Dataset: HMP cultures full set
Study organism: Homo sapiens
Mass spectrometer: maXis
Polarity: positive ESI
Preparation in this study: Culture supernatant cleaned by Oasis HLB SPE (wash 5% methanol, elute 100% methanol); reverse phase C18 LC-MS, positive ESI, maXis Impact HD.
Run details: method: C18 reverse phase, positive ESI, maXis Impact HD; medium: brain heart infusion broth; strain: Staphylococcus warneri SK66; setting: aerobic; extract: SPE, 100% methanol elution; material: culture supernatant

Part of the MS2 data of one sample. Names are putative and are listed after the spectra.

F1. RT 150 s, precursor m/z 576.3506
576.3503:100[C28H46N7O6+ (precursor)] 462.2892:7 461.2875:26 439.2911:6 433.2903:2 327.2101:12 326.2074:69 324.2287:1 252.1529:9 251.1502:69 234.1249:2 229.1546:5[C11H21N2O3+] 224.1585:5 223.1557:50[C11H19N4O+] 212.1465:4 211.1442:41[C11H19N2O2+] 206.1292:4[C11H16N3O+] 184.1518:3 183.1496:27[C10H19N2O+] 179.1376:3 178.1336:34[C10H16N3+] 166.0617:1 138.0656:5[C6H8N3O+] 116.0699:14[C5H10NO2+] 111.0722:2 110.0706:47[C5H8N3+] 86.0959:4[C5H12N+] 83.0599:2
F2. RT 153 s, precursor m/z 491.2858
344.1815:3 263.1374:6[C14H19N2O3+] 235.1437:12[C13H19N2O2+] 230.1575:10 229.1546:100[C11H21N2O3+] 137.0780:4 136.0750:31[C8H10NO+] 120.0805:2 119.0487:3
F3. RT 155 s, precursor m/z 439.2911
439.2900:77[C22H39N4O5+ (precursor)] 327.2105:4 326.2076:32[C16H28N3O4+ loss of C6H11NO] 325.2306:10 324.2284:58[C17H30N3O3+ loss of C5H9NO2] 296.2298:4 230.1575:2 229.1545:28[C11H21N2O3+] 212.1448:7 211.1439:100[C11H19N2O2+] 184.1520:5 183.1491:56[C10H19N2O+] 126.0537:3 116.0702:24[C5H10NO2+] 98.0599:4[C5H8NO+] 87.0990:2 86.0953:39[C5H12N+]
F4. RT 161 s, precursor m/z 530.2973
530.2971:13[C27H40N5O6+ (precursor)] 399.2029:3 376.2237:7 303.1530:2 302.1500:10[C16H20N3O3+] 284.1391:3 274.1554:3 230.1579:12 229.1548:100[C11H21N2O3+] 155.0812:19[C7H11N2O2+] 127.0861:15[C6H11N2O+] 120.0803:5
F5. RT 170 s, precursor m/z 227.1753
227.1756:100[C12H23N2O2+ (precursor)] 203.9855:1 199.1800:15[C11H23N2O+ loss of CO] 183.1563:2 182.1532:23[C11H20NO+ loss of CH3NO] 181.1393:1 170.1038:2 165.0653:1 164.1414:1 159.0368:2 155.1499:1 154.1589:18[C10H20N+ loss of C2H3NO2] 154.1363:1 143.1234:1 140.1032:1 134.0959:1 131.1180:1 114.0917:16[C6H12NO+ loss of C6H11NO] 98.0961:4[C6H12N+ loss of C6H11NO2] 95.0754:1 87.0940:2 86.0956:43[C5H12N+ loss of C7H11NO2] 86.0480:1 85.8941:1 85.8729:1
F6. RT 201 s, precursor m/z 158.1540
158.1543:100[C9H20NO+ (precursor)] 139.1095:3 116.9768:5 116.9188:2 102.0901:21[C5H12NO+ loss of C4H8]
F7. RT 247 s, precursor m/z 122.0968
122.0936:30 117.9597:13 105.0693:100[C8H9+ loss of NH3] 95.0474:11 79.9812:10 79.0191:18
F8. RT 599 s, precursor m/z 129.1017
129.1018:100[C6H13N2O+ (precursor)] 118.9645:6 87.0919:49[C4H11N2+ loss of C2H2O] 87.0545:5[C3H7N2O+ loss of C3H6] 85.0376:10 84.0445:13[C4H6NO+ loss of C2H7N]

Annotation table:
F1 (576.3506): C28H46N7O6+; most likely C28H45N7O6 as [M+H]+. No structure assigned. Likely class: Polypeptides.
Possible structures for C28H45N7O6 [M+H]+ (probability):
CC(C)CC(NC(=O)C1CCCN1C(=O)C(CC(C)C)NC(=O)C(N)Cc1cnc[nH]1)C(=O)N1CCCC1C(=O)O (0.13)
CCC(C)C(NC(=O)C1CCCN1C(=O)C(NC(=O)C(N)Cc1cnc[nH]1)C(C)CC)C(=O)N1CCCC1C(=O)O (in silico) (0.04)
CCC(C)C(NC(=O)C(N)Cc1cnc[nH]1)C(=O)N1CCCC1C(=O)NC(CC(C)C)C(=O)N1CCCC1C(=O)O (in silico) (0.03)
not listed (0.80)
F2 (491.2858): C25H39N4O6+; most likely C25H38N4O6 as [M+H]+. No structure assigned. Likely class: Carboxylic acids and derivatives.
Possible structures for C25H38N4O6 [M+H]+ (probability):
tyrosyl-l-valyl-l-prolyl-l-leucine, CC(C)CC(NC(=O)C1CCCN1C(=O)C(NC(=O)C(N)Cc1ccc(O)cc1)C(C)C)C(=O)O (0.46)
CCC(C)C(NC(=O)C1CCCN1C(=O)C(NC(=O)C(N)Cc1ccc(O)cc1)C(C)C)C(=O)O (in silico) (0.09)
not listed (0.45)
F3 (439.2911): C22H39N4O5+; most likely C22H38N4O5 as [M+H]+. No structure assigned. Likely class: Polypeptides.
Possible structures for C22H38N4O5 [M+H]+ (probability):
CC(C)CC(N)C(=O)N1CCCC1C(=O)NC(CC(C)C)C(=O)N1CCCC1C(=O)O (in silico) (0.07)
CCC(C)C(N)C(=O)N1CCCC1C(=O)NC(CC(C)C)C(=O)N1CCCC1C(=O)O (in silico) (0.04)
CCC(C)C(NC(=O)C1CCCN1C(=O)C(N)CC(C)C)C(=O)N1CCCC1C(=O)O (in silico) (0.03)
not listed (0.86)
F4 (530.2973): C27H40N5O6+; most likely C27H39N5O6 as [M+H]+. No structure assigned. Likely class: Polypeptides.
Possible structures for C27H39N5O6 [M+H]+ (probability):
CCC(C)C(NC(=O)C1CCCN1C(=O)C(Cc1ccccc1)NC(=O)C1CCCN1C(=O)CN)C(=O)O (0.49)
CC(C)CC(NC(=O)C1CCCN1C(=O)C(Cc1ccccc1)NC(=O)C1CCCN1C(=O)CN)C(=O)O (0.21)
not listed (0.30)
F5 (227.1753): C12H23N2O2+; most likely C12H22N2O2 as [M+H]+. No structure assigned. Likely class: Carboxylic acids and derivatives.
Possible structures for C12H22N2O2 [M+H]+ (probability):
Cyclo(L-leucyl-leucyl), CC(C)CC1NC(=O)C(CC(C)C)NC1=O (0.51)
Cyclo-(Leu-Ile), CCC(C)C1N=C(O)C(CC(C)C)N=C1O (0.04)
not listed (0.45)
F6 (158.1540): C9H20NO+; most likely C9H19NO as [M+H]+. No structure assigned.
F7 (122.0968): Composition C8H12N+; not identified further.
F8 (129.1017): C6H13N2O+; most likely C6H12N2O as [M+H]+. No structure assigned.
Possible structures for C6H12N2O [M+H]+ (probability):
1-Acetylpiperazine, CC(=O)N1CCNCC1 (0.17)
N-[1-(dimethylamino)ethylidene]acetamide, CC(=O)N=C(C)N(C)C (0.08)
N-(ethyliminomethyl)-N-methylacetamide, CCN=CN(C)C(C)=O (0.03)
not listed (0.72)
